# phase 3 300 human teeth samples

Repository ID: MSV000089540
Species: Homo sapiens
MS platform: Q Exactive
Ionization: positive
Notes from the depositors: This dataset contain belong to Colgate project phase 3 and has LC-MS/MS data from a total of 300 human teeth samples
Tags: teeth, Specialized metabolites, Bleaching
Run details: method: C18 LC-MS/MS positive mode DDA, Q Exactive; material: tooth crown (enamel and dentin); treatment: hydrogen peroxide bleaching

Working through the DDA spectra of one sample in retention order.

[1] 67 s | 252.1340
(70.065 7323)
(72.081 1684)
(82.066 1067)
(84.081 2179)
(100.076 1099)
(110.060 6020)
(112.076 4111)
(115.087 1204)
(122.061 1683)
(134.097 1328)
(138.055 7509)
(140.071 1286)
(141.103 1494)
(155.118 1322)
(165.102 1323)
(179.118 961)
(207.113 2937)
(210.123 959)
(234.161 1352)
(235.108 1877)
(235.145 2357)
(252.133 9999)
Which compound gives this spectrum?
Not annotated.

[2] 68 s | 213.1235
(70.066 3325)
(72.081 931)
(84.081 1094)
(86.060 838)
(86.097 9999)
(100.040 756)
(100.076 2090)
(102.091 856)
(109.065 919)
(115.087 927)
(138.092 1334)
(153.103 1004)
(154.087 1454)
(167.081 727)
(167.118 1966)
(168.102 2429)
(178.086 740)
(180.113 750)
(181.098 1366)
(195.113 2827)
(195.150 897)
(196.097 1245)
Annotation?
C10H17N2O3+; most likely C10H16N2O3 as [M+H]+. No structure assigned. Estimated probability 0.89.
Peak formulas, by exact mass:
  196.097 = C10H14NO3+ loss of NH3
  195.113 = C10H15N2O2+ loss of H2O
  181.098 = C9H13N2O2+ loss of CH4O
  178.086 = C10H12NO2+ loss of H2O + NH3
  168.102 = C9H14NO2+ loss of CH3NO
  167.118 = C9H15N2O+ loss of CH2O2
  167.081 = C8H11N2O2+ loss of C2H6O
  154.087 = C8H12NO2+ loss of C2H5NO
  153.103 = C8H13N2O+ loss of C2H4O2
  138.092 = C8H12NO+ loss of C2H5NO2
  115.087 = C5H11N2O+ loss of C5H6O2
  109.065 = C7H9O+
  102.091 = C5H12NO+
  100.076 = C5H10NO+
  100.040 = C4H6NO2+
  86.097 = C5H12N+
  86.060 = C4H8NO+
  84.081 = C5H10N+
  72.081 = C4H10N+
  70.066 = C4H8N+

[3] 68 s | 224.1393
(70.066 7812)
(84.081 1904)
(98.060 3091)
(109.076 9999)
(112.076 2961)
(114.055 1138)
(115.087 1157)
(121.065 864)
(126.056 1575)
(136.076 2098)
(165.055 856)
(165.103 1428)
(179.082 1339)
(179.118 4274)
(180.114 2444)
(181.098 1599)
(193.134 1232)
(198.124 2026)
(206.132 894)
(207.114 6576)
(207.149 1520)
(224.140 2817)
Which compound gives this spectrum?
Composition C11H18N3O2+; not identified further. Estimated probability 0.91.
Peak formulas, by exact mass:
  224.140 = precursor
  207.114 = C11H15N2O2+ loss of NH3
  198.124 = C9H16N3O2+ loss of C2H2
  181.098 = C9H13N2O2+ loss of C2H5N
  180.114 = C9H14N3O+ loss of C2H4O
  179.118 = C10H15N2O+ loss of CH3NO
  179.082 = C9H11N2O2+ loss of C2H7N
  165.103 = C9H13N2O+ loss of C2H5NO
  136.076 = C8H10NO+ loss of C3H8N2O
  126.056 = C6H8NO2+ loss of C5H10N2
  121.065 = C8H9O+
  115.087 = C5H11N2O+
  114.055 = C5H8NO2+
  112.076 = C6H10NO+
  109.076 = C6H9N2+
  98.060 = C5H8NO+
  84.081 = C5H10N+
  70.066 = C4H8N+

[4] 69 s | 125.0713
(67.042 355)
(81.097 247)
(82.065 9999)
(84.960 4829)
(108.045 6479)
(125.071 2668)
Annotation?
C6H9N2O+; most likely C6H8N2O as [M+H]+. No structure assigned. Estimated probability 0.98.
Peak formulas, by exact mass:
  125.071 = precursor
  108.045 = C6H6NO+ loss of NH3
  82.065 = C5H8N+ loss of HNCO
Structure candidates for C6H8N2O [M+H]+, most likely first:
  1-methylpyrrole-2-carboxamide, Cn1cccc1C(N)=O 5%
  4-methyl-1H-pyrrole-3-carboxamide, Cc1c[nH]cc1C(N)=O 5%
  not listed 90%

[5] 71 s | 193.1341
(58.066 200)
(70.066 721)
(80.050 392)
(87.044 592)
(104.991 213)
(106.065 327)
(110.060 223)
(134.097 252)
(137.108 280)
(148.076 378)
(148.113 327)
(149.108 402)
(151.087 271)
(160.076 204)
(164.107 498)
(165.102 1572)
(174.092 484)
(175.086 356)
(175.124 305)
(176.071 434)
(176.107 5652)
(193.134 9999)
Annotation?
Composition C11H17N2O+; not identified further. Estimated probability 0.96.
Peak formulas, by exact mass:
  193.134 = precursor
  176.107 = C11H14NO+ loss of NH3
  175.124 = C11H15N2+ loss of H2O
  165.102 = C9H13N2O+ loss of C2H4
  164.107 = C10H14NO+ loss of CH3N
  151.087 = C8H11N2O+ loss of C3H6
  149.108 = C9H13N2+ loss of C2H4O
  148.113 = C10H14N+ loss of CH3NO
  148.076 = C9H10NO+ loss of C2H7N
  137.108 = C8H13N2+ loss of C3H4O
  134.097 = C9H12N+ loss of C2H5NO
  106.065 = C7H8N+ loss of C4H9NO
  80.050 = C5H6N+
  70.066 = C4H8N+

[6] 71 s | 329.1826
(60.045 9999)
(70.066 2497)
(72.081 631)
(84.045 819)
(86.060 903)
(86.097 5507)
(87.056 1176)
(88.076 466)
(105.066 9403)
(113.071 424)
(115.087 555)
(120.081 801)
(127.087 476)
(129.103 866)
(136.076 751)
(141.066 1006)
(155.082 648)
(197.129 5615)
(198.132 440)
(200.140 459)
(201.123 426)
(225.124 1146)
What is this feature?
C14H25N4O5+; most likely C14H24N4O5 as [M+H]+. No structure assigned. Estimated probability 0.89.
Peak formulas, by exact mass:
  225.124 = C11H17N2O3+
  201.123 = C9H17N2O3+
  200.140 = C9H18N3O2+
  197.129 = C10H17N2O2+
  155.082 = C7H11N2O2+
  141.066 = C6H9N2O2+
  136.076 = C8H10NO+
  129.103 = C6H13N2O+
  127.087 = C6H11N2O+
  120.081 = C8H10N+
  115.087 = C5H11N2O+
  113.071 = C5H9N2O+
  105.066 = C3H9N2O2+
  88.076 = C4H10NO+
  87.056 = C3H7N2O+
  86.097 = C5H12N+
  86.060 = C4H8NO+
  84.045 = C4H6NO+
  72.081 = C4H10N+
  70.066 = C4H8N+
  60.045 = C2H6NO+
Structure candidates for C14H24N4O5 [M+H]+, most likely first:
  CC(C)CC(NC(=O)C1CCC(=O)N1)C(=O)NC(CO)C(N)=O (in silico) 10%
  not listed 90%

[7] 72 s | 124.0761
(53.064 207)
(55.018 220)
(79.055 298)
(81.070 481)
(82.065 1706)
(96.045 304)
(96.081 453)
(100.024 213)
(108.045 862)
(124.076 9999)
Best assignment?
Composition C7H10NO+; not identified further. Estimated probability 1.00.
Peak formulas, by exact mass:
  124.076 = precursor
  108.045 = C6H6NO+ loss of CH4
  96.081 = C6H10N+ loss of CO
  96.045 = C5H6NO+ loss of C2H4
  82.065 = C5H8N+ loss of C2H2O
  81.070 = C6H9+ loss of HNCO
  79.055 = C6H7+ loss of CH3NO
  55.018 = C3H3O+ loss of C4H7N

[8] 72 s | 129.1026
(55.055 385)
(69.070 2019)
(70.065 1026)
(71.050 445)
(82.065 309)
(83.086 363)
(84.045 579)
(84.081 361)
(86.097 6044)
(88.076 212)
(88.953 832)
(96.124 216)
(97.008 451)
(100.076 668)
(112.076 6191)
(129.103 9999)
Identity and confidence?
Composition C6H13N2O+; not identified further. Estimated probability 1.00.
Peak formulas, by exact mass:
  129.103 = precursor
  112.076 = C6H10NO+ loss of NH3
  100.076 = C5H10NO+ loss of CH3N
  86.097 = C5H12N+ loss of HNCO
  84.081 = C5H10N+ loss of CH3NO
  84.045 = C4H6NO+ loss of C2H7N
  82.065 = C5H8N+ loss of CH5NO
  71.050 = C4H7O+ loss of C2H6N2
  70.065 = C4H8N+ loss of C2H5NO
  69.070 = C5H9+ loss of CH4N2O
  55.055 = C4H7+ loss of C2H6N2O

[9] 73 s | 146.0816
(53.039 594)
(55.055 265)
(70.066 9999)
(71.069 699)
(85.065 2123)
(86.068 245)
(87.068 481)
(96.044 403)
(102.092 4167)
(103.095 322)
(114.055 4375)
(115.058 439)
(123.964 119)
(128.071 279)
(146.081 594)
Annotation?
Composition C6H12NO3+; not identified further. Estimated probability 1.00.
Peak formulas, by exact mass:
  146.081 = precursor
  114.055 = C5H8NO2+ loss of CH4O
  102.092 = C5H12NO+ loss of CO2
  96.044 = C5H6NO+ loss of CH6O2
  85.065 = C5H9O+ loss of CH3NO2
  70.066 = C4H8N+ loss of C2H4O3
  53.039 = C4H5+ loss of C2H7NO3

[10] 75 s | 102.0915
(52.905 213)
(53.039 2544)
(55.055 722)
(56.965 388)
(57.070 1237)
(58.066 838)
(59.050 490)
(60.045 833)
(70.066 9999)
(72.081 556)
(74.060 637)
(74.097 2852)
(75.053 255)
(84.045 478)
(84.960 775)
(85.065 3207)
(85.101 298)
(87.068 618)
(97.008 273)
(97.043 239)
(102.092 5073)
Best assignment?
Composition C5H12NO+; not identified further. Estimated probability 1.00.
Peak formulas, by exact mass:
  102.092 = precursor
  85.065 = C5H9O+ loss of NH3
  74.097 = C4H12N+ loss of CO
  74.060 = C3H8NO+ loss of C2H4
  72.081 = C4H10N+ loss of CH2O
  70.066 = C4H8N+ loss of CH4O
  60.045 = C2H6NO+ loss of C3H6
  59.050 = C3H7O+ loss of C2H5N
  58.066 = C3H8N+ loss of C2H4O
  57.070 = C4H9+ loss of CH3NO
  55.055 = C4H7+ loss of CH5NO
  53.039 = C4H5+ loss of CH7NO

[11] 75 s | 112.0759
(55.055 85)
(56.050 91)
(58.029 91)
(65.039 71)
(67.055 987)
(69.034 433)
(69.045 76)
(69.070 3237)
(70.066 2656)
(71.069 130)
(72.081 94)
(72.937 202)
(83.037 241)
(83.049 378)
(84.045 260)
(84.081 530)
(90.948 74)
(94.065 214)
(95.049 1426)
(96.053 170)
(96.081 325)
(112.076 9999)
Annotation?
Composition C6H10NO+; not identified further. Estimated probability 1.00. Co-elutes with 8, which gives this ion as a fragment: possibly formed in the source.
Peak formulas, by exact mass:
  112.076 = precursor
  95.049 = C6H7O+ loss of NH3
  94.065 = C6H8N+ loss of H2O
  84.081 = C5H10N+ loss of CO
  84.045 = C4H6NO+ loss of C2H4
  83.049 = C5H7O+ loss of CH3N
  70.066 = C4H8N+ loss of C2H2O
  69.070 = C5H9+ loss of HNCO
  69.034 = C4H5O+ loss of C2H5N
  67.055 = C5H7+ loss of CH3NO

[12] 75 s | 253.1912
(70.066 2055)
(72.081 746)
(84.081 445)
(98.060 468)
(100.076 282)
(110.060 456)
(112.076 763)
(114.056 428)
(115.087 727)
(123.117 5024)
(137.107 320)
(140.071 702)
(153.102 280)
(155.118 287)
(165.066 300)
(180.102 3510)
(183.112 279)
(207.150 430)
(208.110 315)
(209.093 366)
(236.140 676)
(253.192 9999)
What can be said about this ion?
Composition C14H25N2O2+; not identified further. Estimated probability 0.97.
Peak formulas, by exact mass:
  253.192 = precursor
  207.150 = C12H19N2O+ loss of C2H6O
  183.112 = C9H15N2O2+ loss of C5H10
  180.102 = C10H14NO2+ loss of C4H11N
  155.118 = C8H15N2O+ loss of C6H10O
  153.102 = C8H13N2O+
  140.071 = C7H10NO2+
  137.107 = C8H13N2+
  123.117 = C9H15+
  115.087 = C5H11N2O+
  114.056 = C5H8NO2+
  112.076 = C6H10NO+
  110.060 = C6H8NO+
  100.076 = C5H10NO+
  98.060 = C5H8NO+
  84.081 = C5H10N+
  72.081 = C4H10N+
  70.066 = C4H8N+
